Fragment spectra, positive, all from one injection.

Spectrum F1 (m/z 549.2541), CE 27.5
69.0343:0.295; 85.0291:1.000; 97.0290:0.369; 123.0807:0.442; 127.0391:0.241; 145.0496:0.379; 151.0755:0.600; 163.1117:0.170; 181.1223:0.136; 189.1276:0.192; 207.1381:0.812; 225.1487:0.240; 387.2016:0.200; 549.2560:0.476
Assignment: Composition C25H41O13+; not identified further.
Assigned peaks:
  69.0343 C4H5O+
  85.0291 C4H5O2+
  97.0290 C5H5O2+
  123.0807 C8H11O+
  127.0391 C6H7O3+
  145.0496 C6H9O4+
  151.0755 C9H11O2+
  163.1117 C11H15O+
  181.1223 C11H17O2+
  189.1276 C13H17O+
  207.1381 C13H19O2+
  225.1487 C13H21O3+
  387.2016 C19H31O8+
  549.2560 precursor

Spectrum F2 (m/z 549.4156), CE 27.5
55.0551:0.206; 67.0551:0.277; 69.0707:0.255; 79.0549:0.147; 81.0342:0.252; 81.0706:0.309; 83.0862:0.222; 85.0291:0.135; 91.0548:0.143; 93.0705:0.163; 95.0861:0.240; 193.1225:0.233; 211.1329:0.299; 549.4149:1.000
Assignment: Composition C33H57O6+; not identified further.
Assigned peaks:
  55.0551 C4H7+
  67.0551 C5H7+
  69.0707 C5H9+
  79.0549 C6H7+
  81.0342 C5H5O+
  81.0706 C6H9+
  83.0862 C6H11+
  85.0291 C4H5O2+
  91.0548 C7H7+
  93.0705 C7H9+
  95.0861 C7H11+
  193.1225 C12H17O2+
  211.1329 C12H19O3+
  549.4149 precursor

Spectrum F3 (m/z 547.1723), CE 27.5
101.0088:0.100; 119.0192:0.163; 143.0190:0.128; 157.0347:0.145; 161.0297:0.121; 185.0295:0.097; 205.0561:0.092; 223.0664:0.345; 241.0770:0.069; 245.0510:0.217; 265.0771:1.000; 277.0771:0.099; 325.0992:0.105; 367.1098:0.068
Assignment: Unknown.

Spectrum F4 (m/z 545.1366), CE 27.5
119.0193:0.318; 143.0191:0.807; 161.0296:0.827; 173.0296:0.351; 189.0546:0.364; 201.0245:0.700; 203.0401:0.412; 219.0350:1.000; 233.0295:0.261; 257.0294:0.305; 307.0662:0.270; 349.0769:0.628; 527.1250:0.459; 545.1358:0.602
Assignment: Ion C19H20F3N8O8+; neutral C19H19F3N8O8, RDBE 13; structure open.
Assigned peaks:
  143.0191 C2H7O7+
  173.0296 C3H9O8+
  527.1250 C19H18F3N8O7+
  545.1358 precursor

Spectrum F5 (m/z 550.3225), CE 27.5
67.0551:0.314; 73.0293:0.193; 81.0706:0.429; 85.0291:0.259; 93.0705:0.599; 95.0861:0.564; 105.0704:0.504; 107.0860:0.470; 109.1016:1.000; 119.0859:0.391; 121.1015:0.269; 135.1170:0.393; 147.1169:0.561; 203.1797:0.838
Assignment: Likely formula C26H44O11 ([M+NH4]+, ion C26H48NO11+). Class: Prenol lipids.
Assigned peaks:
  67.0551 C5H7+
  73.0293 C3H5O2+
  81.0706 C6H9+
  85.0291 C4H5O2+
  93.0705 C7H9+
  95.0861 C7H11+
  105.0704 C8H9+
  107.0860 C8H11+
  109.1016 C8H13+
  119.0859 C9H11+
  121.1015 C9H13+
  135.1170 C10H15+
  147.1169 C11H15+
  203.1797 C15H23+

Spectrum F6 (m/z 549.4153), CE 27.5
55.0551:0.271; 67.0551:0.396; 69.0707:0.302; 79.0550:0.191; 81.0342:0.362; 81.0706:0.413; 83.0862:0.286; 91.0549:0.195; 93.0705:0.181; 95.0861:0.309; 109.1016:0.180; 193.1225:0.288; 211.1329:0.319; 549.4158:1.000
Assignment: Composition C33H57O6+; not identified further.
Assigned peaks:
  55.0551 C4H7+
  67.0551 C5H7+
  69.0707 C5H9+
  79.0550 C6H7+
  81.0342 C5H5O+
  81.0706 C6H9+
  83.0862 C6H11+
  91.0549 C7H7+
  93.0705 C7H9+
  95.0861 C7H11+
  109.1016 C8H13+
  193.1225 C12H17O2+
  211.1329 C12H19O3+
  549.4158 precursor

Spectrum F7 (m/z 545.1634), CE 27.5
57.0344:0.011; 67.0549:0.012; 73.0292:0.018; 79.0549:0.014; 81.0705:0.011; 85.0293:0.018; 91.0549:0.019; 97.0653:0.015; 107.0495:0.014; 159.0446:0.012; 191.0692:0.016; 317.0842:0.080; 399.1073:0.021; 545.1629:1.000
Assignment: Likely formula C25H30O12 ([M+Na]+, ion C25H30NaO12+).
Assigned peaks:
  57.0344 C3H5O+
  67.0549 C5H7+
  73.0292 C3H5O2+
  79.0549 C6H7+
  81.0705 C6H9+
  85.0293 C4H5O2+
  91.0549 C7H7+
  97.0653 C6H9O+
  107.0495 C7H7O+
  159.0446 C10H7O2+
  191.0692 C9H12NaO3+
  317.0842 C11H18NaO9+
  399.1073 C21H19O8+
  545.1629 precursor

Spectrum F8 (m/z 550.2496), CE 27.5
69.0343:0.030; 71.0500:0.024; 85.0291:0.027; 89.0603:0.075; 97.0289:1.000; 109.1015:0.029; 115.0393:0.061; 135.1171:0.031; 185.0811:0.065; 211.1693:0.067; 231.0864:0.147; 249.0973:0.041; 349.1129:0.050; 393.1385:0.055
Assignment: Likely formula C24H36O13 ([M+NH4]+, ion C24H40NO13+). Class: Organooxygen compounds.
Assigned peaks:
  89.0603 C4H9O2+
  97.0289 C5H5O2+
  115.0393 C5H7O3+
  185.0811 C9H13O4+
  211.1693 C13H23O2+
  231.0864 C10H15O6+
  249.0973 C10H17O7+
  349.1129 C14H21O10+

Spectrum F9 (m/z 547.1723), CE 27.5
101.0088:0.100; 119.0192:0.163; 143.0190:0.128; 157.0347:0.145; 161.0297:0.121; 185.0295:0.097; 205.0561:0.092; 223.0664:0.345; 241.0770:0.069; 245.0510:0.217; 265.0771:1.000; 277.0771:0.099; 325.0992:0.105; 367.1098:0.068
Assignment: No confident match or formula.

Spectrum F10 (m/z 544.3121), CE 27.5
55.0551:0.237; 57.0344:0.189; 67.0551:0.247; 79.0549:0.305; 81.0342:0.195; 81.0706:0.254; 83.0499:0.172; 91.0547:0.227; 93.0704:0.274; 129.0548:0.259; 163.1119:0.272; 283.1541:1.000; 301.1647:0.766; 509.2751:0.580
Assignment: Likely formula C27H42O10 ([M+NH4]+, ion C27H46NO10+).
Assigned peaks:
  55.0551 C4H7+
  57.0344 C3H5O+
  67.0551 C5H7+
  79.0549 C6H7+
  81.0342 C5H5O+
  81.0706 C6H9+
  83.0499 C5H7O+
  91.0547 C7H7+
  93.0704 C7H9+
  129.0548 C6H9O3+
  163.1119 C11H15O+
  283.1541 C15H23O5+
  301.1647 C15H25O6+
  509.2751 C27H41O9+

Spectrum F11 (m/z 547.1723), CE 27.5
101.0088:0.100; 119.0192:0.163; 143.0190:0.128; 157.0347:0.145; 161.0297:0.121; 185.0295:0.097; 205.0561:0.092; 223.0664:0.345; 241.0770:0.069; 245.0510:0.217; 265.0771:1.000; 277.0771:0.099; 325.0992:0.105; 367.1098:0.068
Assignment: Not annotated.

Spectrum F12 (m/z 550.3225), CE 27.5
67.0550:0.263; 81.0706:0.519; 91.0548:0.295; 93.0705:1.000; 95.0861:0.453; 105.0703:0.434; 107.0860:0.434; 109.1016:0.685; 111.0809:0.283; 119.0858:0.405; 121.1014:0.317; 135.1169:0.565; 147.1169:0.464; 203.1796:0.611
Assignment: Composition C26H48NO11+; not identified further.
Assigned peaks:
  67.0550 C5H7+
  81.0706 C6H9+
  91.0548 C7H7+
  93.0705 C7H9+
  95.0861 C7H11+
  105.0703 C8H9+
  107.0860 C8H11+
  109.1016 C8H13+
  111.0809 C7H11O+
  119.0858 C9H11+
  121.1014 C9H13+
  135.1169 C10H15+
  147.1169 C11H15+
  203.1796 C15H23+

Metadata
Organism listed for the study: Gardenia jasminoides
MS platform: Q Exactive
Project: Reference metabolome of Gardenia jasminoides, several tissues, redundant spectra removed
